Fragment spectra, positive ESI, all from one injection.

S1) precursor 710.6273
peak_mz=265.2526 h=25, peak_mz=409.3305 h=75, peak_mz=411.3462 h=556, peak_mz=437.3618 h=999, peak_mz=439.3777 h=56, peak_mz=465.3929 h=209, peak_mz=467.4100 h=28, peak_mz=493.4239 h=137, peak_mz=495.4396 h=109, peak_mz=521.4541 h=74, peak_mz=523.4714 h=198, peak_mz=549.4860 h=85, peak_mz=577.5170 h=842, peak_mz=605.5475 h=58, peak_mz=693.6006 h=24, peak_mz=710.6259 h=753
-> Level 3: TG 40:1 | C43H80O6 | [M+NH4]+. RT = 9.2 min

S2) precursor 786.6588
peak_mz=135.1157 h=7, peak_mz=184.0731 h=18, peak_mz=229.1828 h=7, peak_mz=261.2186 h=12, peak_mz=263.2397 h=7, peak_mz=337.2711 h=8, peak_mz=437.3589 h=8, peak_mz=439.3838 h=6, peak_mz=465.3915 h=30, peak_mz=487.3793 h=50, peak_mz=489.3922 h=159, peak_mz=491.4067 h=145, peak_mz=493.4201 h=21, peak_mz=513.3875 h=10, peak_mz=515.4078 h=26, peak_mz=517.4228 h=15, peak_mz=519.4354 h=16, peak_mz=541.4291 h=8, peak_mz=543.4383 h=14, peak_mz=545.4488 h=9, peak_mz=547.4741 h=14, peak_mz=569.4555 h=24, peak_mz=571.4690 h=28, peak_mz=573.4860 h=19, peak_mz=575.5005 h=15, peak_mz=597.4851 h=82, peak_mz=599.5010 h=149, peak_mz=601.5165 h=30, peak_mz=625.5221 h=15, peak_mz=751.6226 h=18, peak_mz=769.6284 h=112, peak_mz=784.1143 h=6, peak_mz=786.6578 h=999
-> Lipid: TG 46:5 (C49H84O6, [M+NH4]+). RT = 9.2 min

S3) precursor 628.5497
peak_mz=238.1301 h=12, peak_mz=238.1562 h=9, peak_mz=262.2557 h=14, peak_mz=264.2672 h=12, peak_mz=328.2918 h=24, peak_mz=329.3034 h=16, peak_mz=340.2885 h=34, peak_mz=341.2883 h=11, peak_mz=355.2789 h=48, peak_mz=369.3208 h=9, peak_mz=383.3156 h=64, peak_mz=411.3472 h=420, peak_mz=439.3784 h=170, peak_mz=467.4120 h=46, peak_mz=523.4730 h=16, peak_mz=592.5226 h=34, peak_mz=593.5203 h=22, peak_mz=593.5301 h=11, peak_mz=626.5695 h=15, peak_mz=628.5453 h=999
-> Peaks explained: 467.4120 C29H55O4+, 439.3784 C27H51O4+, 411.3472 C25H47O4+, 383.3156 C23H43O4+. [M+NH4]+ of TG 34:0, C37H70O6 (rule-based lipid annotation). RT = 8.1 min

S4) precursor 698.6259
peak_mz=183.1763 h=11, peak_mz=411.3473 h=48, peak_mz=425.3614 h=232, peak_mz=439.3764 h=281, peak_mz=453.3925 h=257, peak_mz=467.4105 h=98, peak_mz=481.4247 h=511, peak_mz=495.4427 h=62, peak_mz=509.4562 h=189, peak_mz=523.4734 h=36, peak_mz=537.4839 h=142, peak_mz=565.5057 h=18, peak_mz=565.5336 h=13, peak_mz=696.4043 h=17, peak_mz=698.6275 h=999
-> Fragments: 481.4247 C30H57O4+, 453.3925 C28H53O4+, 439.3764 C27H51O4+, 425.3614 C26H49O4+. triacylglycerol; TG 39:0; C42H80O6; [M+NH4]+. Sum composition; the individual chains are not resolved. RT = 9.2 min

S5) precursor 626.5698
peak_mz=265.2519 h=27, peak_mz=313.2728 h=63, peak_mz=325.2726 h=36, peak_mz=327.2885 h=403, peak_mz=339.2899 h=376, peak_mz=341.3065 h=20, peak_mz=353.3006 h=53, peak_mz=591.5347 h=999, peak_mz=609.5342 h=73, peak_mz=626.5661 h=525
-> Main product ions: 591.5347 C38H71O4+, 339.2899 C21H39O3+, 327.2885 C20H39O3+, 313.2728 C19H37O3+. Lipid: DG 17:0_18:1 (C38H72O5, [M+NH4]+). RT = 8.2 min

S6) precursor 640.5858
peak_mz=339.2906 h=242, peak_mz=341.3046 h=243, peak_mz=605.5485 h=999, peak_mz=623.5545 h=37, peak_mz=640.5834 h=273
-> [M+NH4]+ of DG 18:0_18:1, C39H74O5 (rule-based lipid annotation). RT = 8.5 min

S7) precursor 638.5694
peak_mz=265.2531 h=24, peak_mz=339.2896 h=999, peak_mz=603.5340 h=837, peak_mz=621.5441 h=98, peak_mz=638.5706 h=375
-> Fragments: 621.5441 C39H73O5+, 603.5340 C39H71O4+, 339.2896 C21H39O3+. DG 18:1_18:1, C39H72O5, [M+NH4]+; diacylglycerol by its class-specific fragments. RT = 8.0 min

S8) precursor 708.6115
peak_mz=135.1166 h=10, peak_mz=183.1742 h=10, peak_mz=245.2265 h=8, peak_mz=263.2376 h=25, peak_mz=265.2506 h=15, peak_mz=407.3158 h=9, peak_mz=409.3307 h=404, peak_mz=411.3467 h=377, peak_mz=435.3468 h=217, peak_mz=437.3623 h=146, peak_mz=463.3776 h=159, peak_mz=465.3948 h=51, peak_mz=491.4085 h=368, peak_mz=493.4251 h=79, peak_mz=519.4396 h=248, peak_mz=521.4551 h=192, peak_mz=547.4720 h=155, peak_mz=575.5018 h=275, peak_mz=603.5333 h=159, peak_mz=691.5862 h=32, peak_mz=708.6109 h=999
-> Lipid: TG 40:2 (C43H78O6, [M+NH4]+). RT = 8.8 min

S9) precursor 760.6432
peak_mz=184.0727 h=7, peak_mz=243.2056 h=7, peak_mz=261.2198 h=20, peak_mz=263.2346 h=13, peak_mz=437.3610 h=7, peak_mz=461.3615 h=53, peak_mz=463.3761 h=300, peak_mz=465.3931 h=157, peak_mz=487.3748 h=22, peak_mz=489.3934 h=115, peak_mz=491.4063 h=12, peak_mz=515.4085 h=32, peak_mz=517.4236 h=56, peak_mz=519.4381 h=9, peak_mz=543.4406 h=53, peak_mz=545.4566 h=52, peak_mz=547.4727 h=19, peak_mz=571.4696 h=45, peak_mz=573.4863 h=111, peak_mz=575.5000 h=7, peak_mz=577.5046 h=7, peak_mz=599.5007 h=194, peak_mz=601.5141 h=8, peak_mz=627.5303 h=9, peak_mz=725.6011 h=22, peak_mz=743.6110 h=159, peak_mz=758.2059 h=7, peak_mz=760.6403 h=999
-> Peaks explained: 599.5007 C39H67O4+, 465.3931 C29H53O4+, 463.3761 C29H51O4+. Level 3: TG 44:4 | C47H82O6 | [M+NH4]+. Only the total of carbons and double bonds is known. RT = 9.0 min

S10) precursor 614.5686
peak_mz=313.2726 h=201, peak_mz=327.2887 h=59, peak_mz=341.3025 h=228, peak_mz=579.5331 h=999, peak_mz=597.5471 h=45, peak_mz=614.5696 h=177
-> Main product ions: 597.5471 C37H73O5+, 579.5331 C37H71O4+, 327.2887 C20H39O3+, 313.2726 C19H37O3+. Fragments are those of a diacylglycerol. Mass fits DG 16:0_18:0, C37H72O5, as [M+NH4]+. RT = 8.4 min

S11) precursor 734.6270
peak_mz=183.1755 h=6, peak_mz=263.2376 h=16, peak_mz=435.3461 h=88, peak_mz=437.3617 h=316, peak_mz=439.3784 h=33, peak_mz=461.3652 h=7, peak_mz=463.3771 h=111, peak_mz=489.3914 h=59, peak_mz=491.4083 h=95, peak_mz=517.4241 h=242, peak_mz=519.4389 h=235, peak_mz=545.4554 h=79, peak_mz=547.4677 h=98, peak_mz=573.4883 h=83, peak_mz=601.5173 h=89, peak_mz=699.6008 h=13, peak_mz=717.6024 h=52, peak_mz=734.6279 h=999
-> [M+NH4]+ of TG 42:3, C45H80O6 (rule-based lipid annotation). Only the total of carbons and double bonds is known. RT = 8.9 min

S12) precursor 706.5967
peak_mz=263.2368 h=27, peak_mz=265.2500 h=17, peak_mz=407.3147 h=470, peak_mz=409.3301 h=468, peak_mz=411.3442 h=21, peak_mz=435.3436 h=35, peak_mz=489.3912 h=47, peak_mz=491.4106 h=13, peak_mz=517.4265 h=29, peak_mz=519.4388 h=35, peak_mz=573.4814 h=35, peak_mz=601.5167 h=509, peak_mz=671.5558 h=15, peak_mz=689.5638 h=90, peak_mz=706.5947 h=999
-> Fragment formulas: 601.5167 C39H69O4+, 519.4388 C33H59O4+, 517.4265 C33H57O4+, 489.3912 C31H53O4+, 409.3301 C25H45O4+, 407.3147 C25H43O4+. Level 3: TG 40:3 | C43H76O6 | [M+NH4]+. RT = 8.6 min

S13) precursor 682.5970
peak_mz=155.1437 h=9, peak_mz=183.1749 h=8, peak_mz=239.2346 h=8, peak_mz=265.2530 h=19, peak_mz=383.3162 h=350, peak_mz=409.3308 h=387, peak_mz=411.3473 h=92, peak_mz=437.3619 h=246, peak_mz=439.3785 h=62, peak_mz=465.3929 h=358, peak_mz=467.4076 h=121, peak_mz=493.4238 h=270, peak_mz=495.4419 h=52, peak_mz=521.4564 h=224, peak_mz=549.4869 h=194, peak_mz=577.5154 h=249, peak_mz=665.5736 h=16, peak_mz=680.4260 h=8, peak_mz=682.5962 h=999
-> Peaks explained: 493.4238 C31H57O4+, 465.3929 C29H53O4+, 409.3308 C25H45O4+, 383.3162 C23H43O4+. triacylglycerol; TG 38:1; C41H76O6; [M+NH4]+. RT = 8.8 min

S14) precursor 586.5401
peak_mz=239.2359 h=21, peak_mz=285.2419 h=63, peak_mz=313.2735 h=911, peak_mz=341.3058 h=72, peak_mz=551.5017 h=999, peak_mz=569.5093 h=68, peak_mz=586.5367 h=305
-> Main product ions: 551.5017 C35H67O4+, 341.3058 C21H41O3+, 313.2735 C19H37O3+, 285.2419 C17H33O3+. Head-group and chain ions give diacylglycerol: DG 16:0_16:0, C35H68O5, [M+NH4]+. RT = 7.9 min

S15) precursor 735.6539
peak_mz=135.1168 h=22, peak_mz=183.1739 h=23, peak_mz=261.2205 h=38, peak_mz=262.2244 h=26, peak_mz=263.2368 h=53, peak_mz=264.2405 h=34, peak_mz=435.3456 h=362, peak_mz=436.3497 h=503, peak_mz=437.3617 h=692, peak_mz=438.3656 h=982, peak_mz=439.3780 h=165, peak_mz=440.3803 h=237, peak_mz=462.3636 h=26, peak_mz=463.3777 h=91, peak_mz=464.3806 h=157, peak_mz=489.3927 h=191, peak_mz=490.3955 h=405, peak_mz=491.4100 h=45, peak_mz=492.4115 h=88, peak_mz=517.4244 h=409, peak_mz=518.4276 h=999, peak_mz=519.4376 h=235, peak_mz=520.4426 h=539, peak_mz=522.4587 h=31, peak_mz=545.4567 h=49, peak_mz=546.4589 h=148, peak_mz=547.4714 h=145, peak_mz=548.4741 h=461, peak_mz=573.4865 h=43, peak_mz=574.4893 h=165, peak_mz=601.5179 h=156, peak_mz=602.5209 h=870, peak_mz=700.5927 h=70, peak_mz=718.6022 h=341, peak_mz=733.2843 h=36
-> No annotation. RT = 8.9 min

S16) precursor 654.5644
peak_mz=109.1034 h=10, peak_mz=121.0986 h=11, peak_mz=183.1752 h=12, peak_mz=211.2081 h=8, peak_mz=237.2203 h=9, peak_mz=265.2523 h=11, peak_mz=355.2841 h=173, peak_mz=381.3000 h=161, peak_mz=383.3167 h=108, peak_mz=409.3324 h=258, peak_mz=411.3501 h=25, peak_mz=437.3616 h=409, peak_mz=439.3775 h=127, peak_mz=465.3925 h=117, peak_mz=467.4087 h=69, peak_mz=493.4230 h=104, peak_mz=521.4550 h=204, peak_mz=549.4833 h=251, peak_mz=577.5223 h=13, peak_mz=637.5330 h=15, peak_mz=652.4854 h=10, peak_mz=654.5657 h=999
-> triacylglycerol; TG 36:1; C39H72O6; [M+NH4]+. RT = 8.3 min

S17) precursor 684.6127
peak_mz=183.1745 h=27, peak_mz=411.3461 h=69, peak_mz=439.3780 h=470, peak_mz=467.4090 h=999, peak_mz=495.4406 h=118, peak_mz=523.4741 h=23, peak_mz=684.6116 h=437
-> Fragment formulas: 495.4406 C31H59O4+, 467.4090 C29H55O4+, 439.3780 C27H51O4+. Lipid: TG 38:0 (C41H78O6, [M+NH4]+). RT = 9.1 min

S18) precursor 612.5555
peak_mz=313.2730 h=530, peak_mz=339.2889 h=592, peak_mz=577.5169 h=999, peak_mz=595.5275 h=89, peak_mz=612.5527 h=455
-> Assigned ions: 577.5169 C37H69O4+, 339.2889 C21H39O3+. Fragments are those of a diacylglycerol. Mass fits DG 16:0_18:1, C37H70O5, as [M+NH4]+. RT = 7.9 min

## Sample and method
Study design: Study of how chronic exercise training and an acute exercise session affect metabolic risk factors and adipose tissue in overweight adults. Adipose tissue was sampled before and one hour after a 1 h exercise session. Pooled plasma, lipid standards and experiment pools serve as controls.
Run type: pooled QC
Method: QTOF positive mode
Data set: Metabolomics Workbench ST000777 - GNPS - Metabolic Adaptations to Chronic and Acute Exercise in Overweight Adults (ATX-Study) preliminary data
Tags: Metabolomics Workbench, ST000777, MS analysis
